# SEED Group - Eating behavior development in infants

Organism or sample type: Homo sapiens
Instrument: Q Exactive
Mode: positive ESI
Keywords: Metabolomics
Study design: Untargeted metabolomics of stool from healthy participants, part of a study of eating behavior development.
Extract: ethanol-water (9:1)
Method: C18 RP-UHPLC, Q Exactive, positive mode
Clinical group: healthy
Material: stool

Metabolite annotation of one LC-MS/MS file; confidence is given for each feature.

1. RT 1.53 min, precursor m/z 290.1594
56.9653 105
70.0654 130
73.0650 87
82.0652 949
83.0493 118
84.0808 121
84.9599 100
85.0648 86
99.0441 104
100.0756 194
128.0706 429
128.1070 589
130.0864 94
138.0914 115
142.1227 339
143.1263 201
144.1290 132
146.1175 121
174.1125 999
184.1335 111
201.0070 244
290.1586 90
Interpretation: Likely formula C13H23NO6 ([M+H]+, ion C13H24NO6+).
Peaks: 70.0654 = C4H8N+; 73.0650 = C4H9O+; 82.0652 = C5H8N+; 83.0493 = C5H7O+; 84.0808 = C5H10N+; 85.0648 = C5H9O+; 99.0441 = C5H7O2+; 100.0756 = C5H10NO+; 128.0706 = C6H10NO2+; 128.1070 = C7H14NO+; 130.0864 = C6H12NO2+; 138.0914 = C8H12NO+; 142.1227 = C8H16NO+; 146.1175 = C7H16NO2+; 174.1125 = C8H16NO3+; 184.1335 = C10H18NO2+; 290.1586 = C13H24NO6+ precursor

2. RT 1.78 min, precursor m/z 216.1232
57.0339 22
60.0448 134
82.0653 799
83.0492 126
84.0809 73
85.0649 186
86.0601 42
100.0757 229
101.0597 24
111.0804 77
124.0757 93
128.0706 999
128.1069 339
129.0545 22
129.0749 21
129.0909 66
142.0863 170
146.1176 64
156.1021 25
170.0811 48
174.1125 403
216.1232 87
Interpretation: Composition C10H18NO4+; not identified further.
Peaks: 60.0448 = C2H6NO+; 82.0653 = C5H8N+; 83.0492 = C5H7O+; 84.0809 = C5H10N+; 85.0649 = C5H9O+; 86.0601 = C4H8NO+; 100.0757 = C5H10NO+; 111.0804 = C7H11O+; 124.0757 = C7H10NO+ loss of C3H8O3; 128.0706 = C6H10NO2+ loss of C4H8O2; 128.1069 = C7H14NO+ loss of C3H4O3; 129.0909 = C7H13O2+ loss of C3H5NO2; 142.0863 = C7H12NO2+ loss of C3H6O2; 146.1176 = C7H16NO2+ loss of C3H2O2; 170.0811 = C8H12NO3+ loss of C2H6O; 174.1125 = C8H16NO3+ loss of C2H2O; 216.1232 = C10H18NO4+ precursor

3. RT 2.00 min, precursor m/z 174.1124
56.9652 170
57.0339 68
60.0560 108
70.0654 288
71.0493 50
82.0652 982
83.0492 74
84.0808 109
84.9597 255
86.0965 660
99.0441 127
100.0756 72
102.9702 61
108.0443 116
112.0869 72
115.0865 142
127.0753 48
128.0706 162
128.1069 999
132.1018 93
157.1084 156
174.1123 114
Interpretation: Composition C8H16NO3+; not identified further.
Peaks: 57.0339 = C3H5O+; 70.0654 = C4H8N+; 71.0493 = C4H7O+; 82.0652 = C5H8N+ loss of C3H8O3; 83.0492 = C5H7O+ loss of C3H9NO2; 84.0808 = C5H10N+ loss of C3H6O3; 86.0965 = C5H12N+ loss of C3H4O3; 99.0441 = C5H7O2+ loss of C3H9NO; 100.0756 = C5H10NO+ loss of C3H6O2; 108.0443 = C6H6NO+ loss of C2H10O2; 127.0753 = C7H11O2+ loss of CH5NO; 128.0706 = C6H10NO2+ loss of C2H6O; 128.1069 = C7H14NO+ loss of CH2O2; 132.1018 = C6H14NO2+ loss of C2H2O; 174.1123 = C8H16NO3+ precursor

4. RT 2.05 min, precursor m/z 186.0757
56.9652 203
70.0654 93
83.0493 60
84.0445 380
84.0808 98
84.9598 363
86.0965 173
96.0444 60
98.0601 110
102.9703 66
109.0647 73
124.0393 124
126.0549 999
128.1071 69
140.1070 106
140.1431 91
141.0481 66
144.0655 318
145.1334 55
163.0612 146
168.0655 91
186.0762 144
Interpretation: Composition C8H12NO4+; not identified further.
Peaks: 70.0654 = C4H8N+; 83.0493 = C5H7O+; 84.0445 = C4H6NO+; 84.0808 = C5H10N+; 86.0965 = C5H12N+ loss of C3O4; 96.0444 = C5H6NO+ loss of C3H6O3; 98.0601 = C5H8NO+ loss of C3H4O3; 109.0647 = C7H9O+ loss of CH3NO3; 124.0393 = C6H6NO2+ loss of C2H6O2; 126.0549 = C6H8NO2+ loss of C2H4O2; 144.0655 = C6H10NO3+ loss of C2H2O; 168.0655 = C8H10NO3+ loss of H2O; 186.0762 = C8H12NO4+ precursor
Structure candidates for C8H13NO5 [M+H-H2O]+, most likely first: CC(=O)NC1C2OCC(O2)C(O)C1O 0.16; other 0.84

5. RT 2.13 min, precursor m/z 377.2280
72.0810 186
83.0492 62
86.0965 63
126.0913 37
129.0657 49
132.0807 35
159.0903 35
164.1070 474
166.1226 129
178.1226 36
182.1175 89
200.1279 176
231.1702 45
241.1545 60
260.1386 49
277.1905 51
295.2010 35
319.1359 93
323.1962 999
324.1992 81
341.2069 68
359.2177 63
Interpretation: Likely formula C17H32N2O7 ([M+H]+, ion C17H33N2O7+).
Peaks: 72.0810 = C4H10N+; 83.0492 = C5H7O+; 86.0965 = C5H12N+; 129.0657 = C5H9N2O2+; 164.1070 = C10H14NO+; 166.1226 = C10H16NO+; 182.1175 = C10H16NO2+; 200.1279 = C10H18NO3+; 231.1702 = C11H23N2O3+; 241.1545 = C12H21N2O3+; 277.1905 = C16H25N2O2+; 323.1962 = C17H27N2O4+ loss of 3 H2O; 341.2069 = C17H29N2O5+ loss of 2 H2O; 359.2177 = C17H31N2O6+ loss of H2O

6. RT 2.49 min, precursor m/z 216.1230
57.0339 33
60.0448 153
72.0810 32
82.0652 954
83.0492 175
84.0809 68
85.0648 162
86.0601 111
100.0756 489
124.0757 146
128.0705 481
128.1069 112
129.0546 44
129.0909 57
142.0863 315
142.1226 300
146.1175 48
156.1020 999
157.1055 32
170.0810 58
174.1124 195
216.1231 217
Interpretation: Composition C10H18NO4+; not identified further.
Peaks: 60.0448 = C2H6NO+; 82.0652 = C5H8N+; 83.0492 = C5H7O+; 84.0809 = C5H10N+; 85.0648 = C5H9O+; 86.0601 = C4H8NO+; 100.0756 = C5H10NO+; 124.0757 = C7H10NO+ loss of C3H8O3; 128.0705 = C6H10NO2+ loss of C4H8O2; 128.1069 = C7H14NO+ loss of C3H4O3; 129.0546 = C6H9O3+ loss of C4H9NO; 129.0909 = C7H13O2+ loss of C3H5NO2; 142.0863 = C7H12NO2+ loss of C3H6O2; 142.1226 = C8H16NO+ loss of C2H2O3; 146.1175 = C7H16NO2+ loss of C3H2O2; 156.1020 = C8H14NO2+ loss of C2H4O2; 170.0810 = C8H12NO3+ loss of C2H6O; 174.1124 = C8H16NO3+ loss of C2H2O; 216.1231 = C10H18NO4+ precursor

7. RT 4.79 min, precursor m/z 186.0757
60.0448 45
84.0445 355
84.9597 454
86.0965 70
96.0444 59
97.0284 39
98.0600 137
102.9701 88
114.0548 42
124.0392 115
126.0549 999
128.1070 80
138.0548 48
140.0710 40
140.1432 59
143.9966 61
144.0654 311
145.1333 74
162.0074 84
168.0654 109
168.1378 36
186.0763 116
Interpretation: Composition C8H12NO4+; not identified further.
Peaks: 60.0448 = C2H6NO+; 84.0445 = C4H6NO+; 86.0965 = C5H12N+ loss of C3O4; 96.0444 = C5H6NO+ loss of C3H6O3; 98.0600 = C5H8NO+ loss of C3H4O3; 114.0548 = C5H8NO2+ loss of C3H4O2; 124.0392 = C6H6NO2+ loss of C2H6O2; 126.0549 = C6H8NO2+ loss of C2H4O2; 138.0548 = C7H8NO2+ loss of CH4O2; 140.0710 = C7H10NO2+ loss of CH2O2; 144.0654 = C6H10NO3+ loss of C2H2O; 168.0654 = C8H10NO3+ loss of H2O; 186.0763 = C8H12NO4+ precursor
Structure candidates, most likely first: CC(=O)NC1C2OCC(O2)C(O)C1O as [M+H-H2O]+ 0.06; N-acetylglucosamine, CC(=O)NC1C(O)OC(CO)C(O)C1O as [M+H-2H2O]+ 0.05; CC(=O)NC1=CC(O)C(CO)OC1O as [M+H-H2O]+ 0.03; other 0.86

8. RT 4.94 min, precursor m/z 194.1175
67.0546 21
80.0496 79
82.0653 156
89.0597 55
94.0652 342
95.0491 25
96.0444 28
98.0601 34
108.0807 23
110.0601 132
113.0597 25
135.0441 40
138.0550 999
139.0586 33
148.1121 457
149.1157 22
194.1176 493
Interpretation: Likely formula C11H15NO2 ([M+H]+, ion C11H16NO2+).
Peaks: 80.0496 = C5H6N+; 82.0653 = C5H8N+; 94.0652 = C6H8N+; 110.0601 = C6H8NO+ loss of C5H8O; 138.0550 = C7H8NO2+ loss of C4H8; 148.1121 = C10H14N+ loss of CH2O2; 194.1176 = C11H16NO2+ precursor

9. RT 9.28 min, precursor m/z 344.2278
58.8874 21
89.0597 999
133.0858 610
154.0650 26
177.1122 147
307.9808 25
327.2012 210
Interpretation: [M+NH4]+ of C14H30O8: heptaethylene glycol, OCCOCCOCCOCCOCCOCCOCCO.
Peaks: 89.0597 = C4H9O2+ (piece *CCOCCO); 177.1122 = C8H17O4+ (piece *CCOCCOCCOCCO); 327.2012 = C14H31O8+ loss of NH3
Structure candidates for C14H30O8 [M+NH4]+, most likely first: heptaethylene glycol, OCCOCCOCCOCCOCCOCCOCCO 0.96; other 0.04

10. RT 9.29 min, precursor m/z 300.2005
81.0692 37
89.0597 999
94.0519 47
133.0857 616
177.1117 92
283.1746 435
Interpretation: [M+NH4]+ of C12H26O7: Hexaethylene glycol, OCCOCCOCCOCCOCCOCCO.
Peaks: 89.0597 = C4H9O2+ (piece *CCOCCO); 283.1746 = C12H27O7+ loss of NH3
Structure candidates for C12H26O7 [M+NH4]+, most likely first: Hexaethylene glycol, OCCOCCOCCOCCOCCOCCO 0.94; other 0.06
